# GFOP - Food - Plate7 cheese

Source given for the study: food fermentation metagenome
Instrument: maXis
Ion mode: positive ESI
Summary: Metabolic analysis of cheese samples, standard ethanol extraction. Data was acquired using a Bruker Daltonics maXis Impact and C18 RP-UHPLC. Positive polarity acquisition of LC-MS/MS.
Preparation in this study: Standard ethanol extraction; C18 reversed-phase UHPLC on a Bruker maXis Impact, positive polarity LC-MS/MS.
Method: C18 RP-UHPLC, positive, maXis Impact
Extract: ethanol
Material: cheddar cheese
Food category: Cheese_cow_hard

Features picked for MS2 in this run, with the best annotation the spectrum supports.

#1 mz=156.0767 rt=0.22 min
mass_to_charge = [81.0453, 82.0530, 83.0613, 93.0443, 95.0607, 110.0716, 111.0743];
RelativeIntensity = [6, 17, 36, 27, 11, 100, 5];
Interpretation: Putatively histidine (C6H9N3O2, [M+H]+): NC(Cc1cnc[nH]1)C(=O)O No standard was run, so an isomer is possible.
Peak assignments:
110.0716 C5H8N3+ histidine immonium
95.0607 C5H7N2+
93.0443 C5H5N2+
83.0613 C4H7N2+ (piece *Cc1cnc[nH]1)

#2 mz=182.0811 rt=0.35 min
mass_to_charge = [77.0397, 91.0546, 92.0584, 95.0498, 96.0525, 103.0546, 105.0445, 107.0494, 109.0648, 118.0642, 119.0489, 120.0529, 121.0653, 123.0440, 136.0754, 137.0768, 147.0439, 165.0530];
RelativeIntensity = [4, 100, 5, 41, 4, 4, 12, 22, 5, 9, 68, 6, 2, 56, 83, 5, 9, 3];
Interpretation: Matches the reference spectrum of Tyrosine. Formula C9H11NO3, ion [M+H]+, structure NC(Cc1ccc(O)cc1)C(=O)O.
Peak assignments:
147.0439 C9H7O2+
136.0754 C8H10NO+ tyrosine immonium
123.0440 C7H7O2+
121.0653 C8H9O+
119.0489 C8H7O+
109.0648 C7H9O+ (piece *Cc1ccc(O)cc1)
107.0494 C7H7O+ hydroxybenzyl
103.0546 C8H7+
95.0498 C6H7O+ (piece *c1ccc(O)cc1)
91.0546 C7H7+ benzyl/tropylium

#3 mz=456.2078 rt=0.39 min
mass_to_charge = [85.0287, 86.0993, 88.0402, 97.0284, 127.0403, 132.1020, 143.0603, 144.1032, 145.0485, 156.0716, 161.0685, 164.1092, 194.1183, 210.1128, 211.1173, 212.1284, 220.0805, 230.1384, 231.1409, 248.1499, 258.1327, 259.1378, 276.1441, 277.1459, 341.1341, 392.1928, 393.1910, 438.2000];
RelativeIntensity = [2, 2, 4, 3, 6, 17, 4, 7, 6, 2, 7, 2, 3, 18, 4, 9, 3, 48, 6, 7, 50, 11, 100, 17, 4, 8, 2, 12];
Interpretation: C18H34NO12+; most likely C18H33NO12 as [M+H]+. No structure assigned. (p = 0.98).
Peak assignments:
392.1928 C17H30NO9+
276.1441 C12H22NO6+
258.1327 C12H20NO5+
248.1499 C11H22NO5+
230.1384 C11H20NO4+
212.1284 C11H18NO3+
210.1128 C11H16NO3+
132.1020 C6H14NO2+
Candidates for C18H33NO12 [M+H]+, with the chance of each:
CC(C)CC(NCC1(O)OCC(O)C(OC2OC(CO)C(O)C(O)C2O)C1O)C(=O)O 0.23
CC(C)CC(NCC1(O)OC(CO)C(OC2OC(CO)C(O)C(O)C2O)C1O)C(=O)O 0.13
none of these 0.64

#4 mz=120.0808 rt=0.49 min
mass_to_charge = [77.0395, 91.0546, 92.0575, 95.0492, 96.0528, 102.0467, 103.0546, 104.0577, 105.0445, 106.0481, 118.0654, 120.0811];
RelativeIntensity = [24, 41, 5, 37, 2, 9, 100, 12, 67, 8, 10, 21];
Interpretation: The ion is C8H10N+. Possibly formed in the source. (p = 0.97).
Peak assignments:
120.0811 precursor
103.0546 C8H7+
91.0546 C7H7+
77.0395 C6H5+

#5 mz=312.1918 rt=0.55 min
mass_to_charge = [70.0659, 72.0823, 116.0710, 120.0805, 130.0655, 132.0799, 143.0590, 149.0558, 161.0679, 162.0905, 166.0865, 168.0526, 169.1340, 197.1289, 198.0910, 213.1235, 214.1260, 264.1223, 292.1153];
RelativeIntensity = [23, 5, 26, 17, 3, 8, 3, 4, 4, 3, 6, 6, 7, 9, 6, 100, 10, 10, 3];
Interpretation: Level 3: C15H25N3O4 | [M+H]+ | Val-pro-pro or isomer | CC(C)C(N)C(=O)N1CCCC1C(=O)N1CCCC1C(=O)O.
Peak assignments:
213.1235 C10H17N2O3+
197.1289 C10H17N2O2+
169.1340 C9H17N2O+
116.0710 C5H10NO2+
70.0659 C4H8N+

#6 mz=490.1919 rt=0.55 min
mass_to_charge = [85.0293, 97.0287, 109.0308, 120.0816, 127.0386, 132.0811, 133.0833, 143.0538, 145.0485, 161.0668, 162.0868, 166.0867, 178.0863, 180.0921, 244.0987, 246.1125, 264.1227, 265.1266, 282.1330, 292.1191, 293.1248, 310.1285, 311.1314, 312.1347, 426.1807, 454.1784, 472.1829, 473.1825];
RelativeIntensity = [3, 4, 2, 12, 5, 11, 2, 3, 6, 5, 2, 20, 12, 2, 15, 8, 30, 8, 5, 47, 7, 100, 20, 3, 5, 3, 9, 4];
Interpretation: C21H32NO12+; most likely C21H31NO12 as [M+H]+. No structure assigned. Class: Carboxylic acids and derivatives. (p = 0.99).
Peak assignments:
472.1829 C21H30NO11+
310.1285 C15H20NO6+
292.1191 C15H18NO5+
282.1330 C14H20NO5+
264.1227 C14H18NO4+
246.1125 C14H16NO3+
178.0863 C10H12NO2+
166.0867 C9H12NO2+
132.0811 C9H10N+
127.0386 C6H7O3+
120.0816 C8H10N+
Candidates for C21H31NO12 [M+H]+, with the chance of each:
O=C(O)C(Cc1ccccc1)NCC1(O)OCC(O)C(OC2OC(CO)C(O)C(O)C2O)C1O 0.24
O=C(O)C(Cc1ccccc1)NCC1(O)OC(CO)C(OC2OC(CO)C(O)C(O)C2O)C1O (in silico) 0.06
none of these 0.70

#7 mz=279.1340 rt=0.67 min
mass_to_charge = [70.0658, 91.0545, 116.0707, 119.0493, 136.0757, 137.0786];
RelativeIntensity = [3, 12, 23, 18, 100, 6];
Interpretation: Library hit: tyrosyl-proline; C14H18N2O4; [M+H]+; NC(Cc1ccc(O)cc1)C(=O)N1CCCC1C(=O)O.
Peak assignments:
136.0757 C8H10NO+ tyrosine immonium
119.0493 C8H7O+
116.0707 C5H10NO2+ (piece *N1CCCC1C(=O)O)
91.0545 C7H7+ benzyl/tropylium
70.0658 C4H8N+ pyrrolinium (proline/pyrrolidine immonium)

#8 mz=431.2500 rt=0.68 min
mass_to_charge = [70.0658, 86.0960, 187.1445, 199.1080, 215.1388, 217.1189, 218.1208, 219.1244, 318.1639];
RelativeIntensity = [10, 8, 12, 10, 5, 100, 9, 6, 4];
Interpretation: C19H35N4O7+; most likely C19H34N4O7 as [M+H]+. No structure assigned. (p = 0.97).
Peak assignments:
217.1189 C9H17N2O4+
215.1388 C10H19N2O3+
199.1080 C9H15N2O3+
187.1445 C9H19N2O2+
86.0960 C5H12N+
70.0658 C4H8N+
Candidates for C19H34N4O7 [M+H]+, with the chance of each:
CCC(C)C(N)C(=O)NC(C(=O)N1CCCC1C(=O)NC(C(=O)O)C(C)O)C(C)O (in silico) 0.20
none of these 0.80

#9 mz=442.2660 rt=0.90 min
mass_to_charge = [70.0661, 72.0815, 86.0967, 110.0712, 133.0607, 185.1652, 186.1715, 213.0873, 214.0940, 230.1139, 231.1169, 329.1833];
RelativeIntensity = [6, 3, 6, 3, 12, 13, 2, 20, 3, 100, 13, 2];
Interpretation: C20H36N5O6+; most likely C20H35N5O6 as [M+H]+. No structure assigned. (p = 0.99).
Peak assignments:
230.1139 C9H16N3O4+
213.0873 C9H13N2O4+
185.1652 C10H21N2O+
133.0607 C4H9N2O3+
86.0967 C5H12N+
70.0661 C4H8N+
Candidates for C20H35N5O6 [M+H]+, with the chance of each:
CCC(C)C(N)C(=O)NC(C(=O)N1CCCC1C(=O)NC(CC(N)=O)C(=O)O)C(C)C (in silico) 0.10
CC(C)CC(N)C(=O)NC(C(=O)N1CCCC1C(=O)NC(CC(N)=O)C(=O)O)C(C)C (in silico) 0.07
none of these 0.83

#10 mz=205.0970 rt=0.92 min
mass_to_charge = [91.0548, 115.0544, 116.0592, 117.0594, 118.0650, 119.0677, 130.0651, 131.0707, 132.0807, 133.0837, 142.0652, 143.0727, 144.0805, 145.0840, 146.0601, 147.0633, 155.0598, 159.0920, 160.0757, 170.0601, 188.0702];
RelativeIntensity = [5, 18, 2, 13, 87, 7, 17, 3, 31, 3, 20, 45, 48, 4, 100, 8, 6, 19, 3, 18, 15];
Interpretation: Tryptophan, C11H12N2O2, [M+H]+, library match (level 2). SMILES NC(Cc1c[nH]c2ccccc12)C(=O)O.
Peak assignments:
188.0702 C11H10NO2+
170.0601 C11H8NO+
159.0920 C10H11N2+ tryptophan immonium
146.0601 C9H8NO+
144.0805 C10H10N+
143.0727 C10H9N+•
142.0652 C10H8N+
132.0807 C9H10N+ (piece *Cc1c[nH]c2ccccc12)
130.0651 C9H8N+ indolylmethyl (quinolinium)
118.0650 C8H8N+ (piece *c1c[nH]c2ccccc12)
115.0544 C9H7+
91.0548 C7H7+

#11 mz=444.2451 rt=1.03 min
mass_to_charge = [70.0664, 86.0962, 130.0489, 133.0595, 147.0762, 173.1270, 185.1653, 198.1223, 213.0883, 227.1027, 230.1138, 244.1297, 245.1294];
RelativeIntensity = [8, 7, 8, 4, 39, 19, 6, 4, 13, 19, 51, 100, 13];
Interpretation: C19H34N5O7+; most likely C19H33N5O7 as [M+H]+. No structure assigned. (p = 0.93).
Peak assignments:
244.1297 C10H18N3O4+
230.1138 C9H16N3O4+
227.1027 C10H15N2O4+
185.1653 C10H21N2O+
147.0762 C5H11N2O3+
86.0962 C5H12N+

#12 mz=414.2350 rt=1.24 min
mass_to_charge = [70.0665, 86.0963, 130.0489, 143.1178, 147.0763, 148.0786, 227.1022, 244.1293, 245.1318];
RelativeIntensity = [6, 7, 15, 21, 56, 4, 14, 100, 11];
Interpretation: C18H32N5O6+; most likely C18H31N5O6 as [M+H]+. No structure assigned. (p = 0.98).
Peak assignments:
244.1293 C10H18N3O4+
227.1022 C10H15N2O4+
147.0763 C5H11N2O3+
143.1178 C7H15N2O+
86.0963 C5H12N+
Candidates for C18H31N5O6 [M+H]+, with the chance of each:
CC(C)CC(NC(=O)CN)C(=O)N1CCCC1C(=O)NC(CCC(N)=O)C(=O)O (in silico) 0.06
CCC(C)C(NC(=O)CN)C(=O)N1CCCC1C(=O)NC(CCC(N)=O)C(=O)O (in silico) 0.05
none of these 0.89

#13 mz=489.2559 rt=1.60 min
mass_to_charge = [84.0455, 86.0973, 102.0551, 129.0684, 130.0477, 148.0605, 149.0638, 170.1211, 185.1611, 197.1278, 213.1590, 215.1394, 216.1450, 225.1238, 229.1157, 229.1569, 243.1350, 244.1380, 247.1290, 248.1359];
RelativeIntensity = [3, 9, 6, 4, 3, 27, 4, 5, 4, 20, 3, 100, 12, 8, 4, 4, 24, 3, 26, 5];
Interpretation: The ion is C21H37N4O9+. Class: Polypeptides. (p = 1.00).
Peak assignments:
247.1290 C10H19N2O5+
243.1350 C11H19N2O4+
225.1238 C11H17N2O3+
215.1394 C10H19N2O3+
197.1278 C10H17N2O2+
148.0605 C5H10NO4+
102.0551 C4H8NO2+
86.0973 C5H12N+

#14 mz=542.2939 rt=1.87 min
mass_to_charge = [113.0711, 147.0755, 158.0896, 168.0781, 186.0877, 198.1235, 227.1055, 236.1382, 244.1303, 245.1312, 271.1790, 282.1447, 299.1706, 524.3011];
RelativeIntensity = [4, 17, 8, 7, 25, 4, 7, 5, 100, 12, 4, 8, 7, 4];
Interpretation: C23H40N7O8+; most likely C23H39N7O8 as [M+H]+. No structure assigned. Class: Polypeptides. (p = 0.96).
Peak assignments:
282.1447 C13H20N3O4+
186.0877 C7H12N3O3+
113.0711 C5H9N2O+
Candidates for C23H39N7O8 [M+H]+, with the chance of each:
CC(C)CC(NC(=O)CNC(=O)C(N)CCC(N)=O)C(=O)N1CCCC1C(=O)NC(CCC(N)=O)C(=O)O (in silico) 0.10
CCC(C)C(NC(=O)CNC(=O)C(N)CCC(N)=O)C(=O)N1CCCC1C(=O)NC(CCC(N)=O)C(=O)O (in silico) 0.03
none of these 0.87

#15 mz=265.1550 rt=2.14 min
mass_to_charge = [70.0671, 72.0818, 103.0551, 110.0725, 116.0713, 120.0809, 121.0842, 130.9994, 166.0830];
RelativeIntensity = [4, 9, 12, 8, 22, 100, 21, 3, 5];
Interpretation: C14H21N2O3+; most likely C14H20N2O3 as [M+H]+. No structure assigned. Class: Carboxylic acids and derivatives. (p = 0.98).
Peak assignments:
120.0809 C8H10N+
116.0713 C5H10NO2+
103.0551 C8H7+
72.0818 C4H10N+

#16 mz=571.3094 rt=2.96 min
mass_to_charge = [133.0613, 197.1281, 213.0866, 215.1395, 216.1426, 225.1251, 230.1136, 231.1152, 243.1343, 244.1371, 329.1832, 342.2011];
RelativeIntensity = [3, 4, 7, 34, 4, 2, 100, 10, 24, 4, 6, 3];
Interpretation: C25H43N6O9+; most likely C25H42N6O9 as [M+H]+. No structure assigned. (p = 0.99).
Peak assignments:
329.1832 C14H25N4O5+
243.1343 C11H19N2O4+
230.1136 C9H16N3O4+
215.1395 C10H19N2O3+
213.0866 C9H13N2O4+
Candidates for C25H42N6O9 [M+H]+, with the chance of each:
CCC(C)C(NC(=O)C(N)CCC(=O)O)C(=O)NC(C(=O)N1CCCC1C(=O)NC(CC(N)=O)C(=O)O)C(C)C 0.49
none of these 0.51

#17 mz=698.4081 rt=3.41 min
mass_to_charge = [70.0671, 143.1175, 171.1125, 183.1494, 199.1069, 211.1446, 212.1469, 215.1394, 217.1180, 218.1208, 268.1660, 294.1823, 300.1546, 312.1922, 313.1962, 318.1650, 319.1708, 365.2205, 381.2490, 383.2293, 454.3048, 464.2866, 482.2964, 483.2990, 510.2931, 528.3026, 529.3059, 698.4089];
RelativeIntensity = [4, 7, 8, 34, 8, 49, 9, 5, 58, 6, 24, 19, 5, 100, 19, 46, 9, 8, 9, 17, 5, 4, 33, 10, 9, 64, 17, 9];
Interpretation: C32H56N7O10+; most likely C32H55N7O10 as [M+H]+. No structure assigned. (p = 0.99).
Peak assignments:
698.4089 precursor
528.3026 C24H42N5O8+
510.2931 C24H40N5O7+
294.1823 C15H24N3O3+
268.1660 C13H22N3O3+
217.1180 C9H17N2O4+
215.1394 C10H19N2O3+
211.1446 C11H19N2O2+
183.1494 C10H19N2O+
171.1125 C8H15N2O2+
143.1175 C7H15N2O+

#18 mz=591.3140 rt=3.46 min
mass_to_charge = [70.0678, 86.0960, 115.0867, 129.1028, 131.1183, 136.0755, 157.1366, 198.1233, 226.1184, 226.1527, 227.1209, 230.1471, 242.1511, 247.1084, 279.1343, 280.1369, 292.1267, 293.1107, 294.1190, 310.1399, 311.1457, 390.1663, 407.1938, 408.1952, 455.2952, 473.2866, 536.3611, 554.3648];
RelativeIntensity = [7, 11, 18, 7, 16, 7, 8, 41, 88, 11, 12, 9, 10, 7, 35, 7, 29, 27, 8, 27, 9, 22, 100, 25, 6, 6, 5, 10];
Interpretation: C28H43N6O8+; most likely C28H42N6O8 as [M+H]+. No structure assigned. Class: Polypeptides. (p = 0.97).
Peak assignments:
407.1938 C19H27N4O6+
390.1663 C19H24N3O6+
310.1399 C14H20N3O5+
247.1084 C13H15N2O3+
242.1511 C11H20N3O3+
226.1184 C10H16N3O3+
198.1233 C9H16N3O2+
136.0755 C8H10NO+
131.1183 C6H15N2O+
129.1028 C6H13N2O+
115.0867 C5H11N2O+
86.0960 C5H12N+
Candidates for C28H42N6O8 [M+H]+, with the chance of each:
CCC(C)C(NC(=O)C(C)N)C(=O)N1CCCC1C(=O)NC(CCC(N)=O)C(=O)NC(Cc1ccc(O)cc1)C(=O)O (in silico) 0.08
CC(C)CC(NC(=O)C(C)N)C(=O)N1CCCC1C(=O)NC(CCC(N)=O)C(=O)NC(Cc1ccc(O)cc1)C(=O)O (in silico) 0.06
none of these 0.86

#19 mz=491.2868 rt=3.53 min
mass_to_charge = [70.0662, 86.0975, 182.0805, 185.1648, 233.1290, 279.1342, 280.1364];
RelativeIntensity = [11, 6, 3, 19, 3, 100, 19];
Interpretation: C25H39N4O6+; most likely C25H38N4O6 as [M+H]+. No structure assigned. (p = 1.00).
Peak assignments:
279.1342 C14H19N2O4+
185.1648 C10H21N2O+
86.0975 C5H12N+
70.0662 C4H8N+
Candidates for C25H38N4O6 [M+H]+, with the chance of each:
CCC(C)C(NC(=O)C(N)C(C)C)C(=O)N1CCCC1C(=O)NC(Cc1ccc(O)cc1)C(=O)O (in silico) 0.05
CC(C)CC(N)C(=O)NC(C(=O)N1CCCC1C(=O)NC(Cc1ccc(O)cc1)C(=O)O)C(C)C (in silico) 0.03
CCC(C)C(N)C(=O)NC(C(=O)N1CCCC1C(=O)NC(Cc1ccc(O)cc1)C(=O)O)C(C)C (in silico) 0.03
CC(C)CC(NC(=O)C(N)C(C)C)C(=O)N1CCCC1C(=O)NC(Cc1ccc(O)cc1)C(=O)O (in silico) 0.03
none of these 0.86

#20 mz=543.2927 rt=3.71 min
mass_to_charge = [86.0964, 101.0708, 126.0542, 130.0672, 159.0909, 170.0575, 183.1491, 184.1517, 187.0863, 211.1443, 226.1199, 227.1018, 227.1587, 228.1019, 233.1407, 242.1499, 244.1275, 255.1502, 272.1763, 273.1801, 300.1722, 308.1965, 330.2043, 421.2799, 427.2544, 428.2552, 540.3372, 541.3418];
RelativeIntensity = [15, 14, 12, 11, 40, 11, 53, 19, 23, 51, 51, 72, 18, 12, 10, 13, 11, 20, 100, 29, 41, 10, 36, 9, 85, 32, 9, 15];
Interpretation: C27H39N6O6+; most likely C27H38N6O6 as [M+H]+. No structure assigned. (p = 0.95).
Peak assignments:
427.2544 C20H35N4O6+
308.1965 C16H26N3O3+
272.1763 C16H22N3O+
255.1502 C16H19N2O+
244.1275 C8H16N6O3+•
242.1499 C11H20N3O3+
233.1407 C12H17N4O+
228.1019 C14H14NO2+
211.1443 C11H19N2O2+
187.0863 C11H11N2O+
183.1491 C10H19N2O+
170.0575 C8H10O4+•
159.0909 C10H11N2+
126.0542 C6H8NO2+
101.0708 C4H9N2O+
86.0964 C5H12N+
Candidates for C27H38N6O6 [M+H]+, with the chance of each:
CC(C)CC(NC(=O)C(N)Cc1c[nH]c2ccccc12)C(=O)NC(CCC(N)=O)C(=O)N1CCCC1C(=O)O (in silico) 0.15
CCC(C)C(NC(=O)C(N)Cc1c[nH]c2ccccc12)C(=O)NC(CCC(N)=O)C(=O)N1CCCC1C(=O)O (in silico) 0.06
none of these 0.79

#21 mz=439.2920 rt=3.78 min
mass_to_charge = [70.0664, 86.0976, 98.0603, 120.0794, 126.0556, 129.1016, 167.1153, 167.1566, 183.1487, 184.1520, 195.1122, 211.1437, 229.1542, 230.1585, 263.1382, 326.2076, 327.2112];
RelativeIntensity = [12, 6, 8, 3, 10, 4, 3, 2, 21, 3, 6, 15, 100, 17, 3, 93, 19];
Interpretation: C22H39N4O5+; most likely C22H38N4O5 as [M+H]+. No structure assigned. (p = 0.97).
Peak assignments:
326.2076 C16H28N3O4+
229.1542 C11H21N2O3+
211.1437 C11H19N2O2+
195.1122 C10H15N2O2+
183.1487 C10H19N2O+
126.0556 C6H8NO2+
98.0603 C5H8NO+
Candidates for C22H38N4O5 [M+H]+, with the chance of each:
CC(C)CC(N)C(=O)N1CCCC1C(=O)N1CCCC1C(=O)NC(CC(C)C)C(=O)O 0.09
CCC(C)C(N)C(=O)N1CCCC1C(=O)N1CCCC1C(=O)NC(CC(C)C)C(=O)O (in silico) 0.07
CCC(C)C(NC(=O)C1CCCN1C(=O)C1CCCN1C(=O)C(N)CC(C)C)C(=O)O (in silico) 0.04
CCC(C)C(N)C(=O)N1CCCC1C(=O)N1CCCC1C(=O)NC(C(=O)O)C(C)CC (in silico) 0.04
none of these 0.76

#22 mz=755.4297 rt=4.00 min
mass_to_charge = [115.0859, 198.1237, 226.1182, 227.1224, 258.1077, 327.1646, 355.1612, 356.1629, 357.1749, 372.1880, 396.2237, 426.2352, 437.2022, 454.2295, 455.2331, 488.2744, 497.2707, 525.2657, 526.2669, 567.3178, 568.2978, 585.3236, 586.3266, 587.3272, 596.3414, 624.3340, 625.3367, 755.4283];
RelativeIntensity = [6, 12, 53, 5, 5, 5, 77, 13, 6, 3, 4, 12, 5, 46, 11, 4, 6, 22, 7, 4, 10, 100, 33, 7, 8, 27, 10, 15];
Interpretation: C34H59N8O11+; most likely C34H58N8O11 as [M+H]+. No structure assigned. (p = 0.91).
Peak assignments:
755.4283 precursor
624.3340 C28H46N7O9+
568.2978 C26H42N5O9+
327.1646 C13H27O9+
226.1182 C10H16N3O3+
198.1237 C9H16N3O2+
115.0859 C5H11N2O+
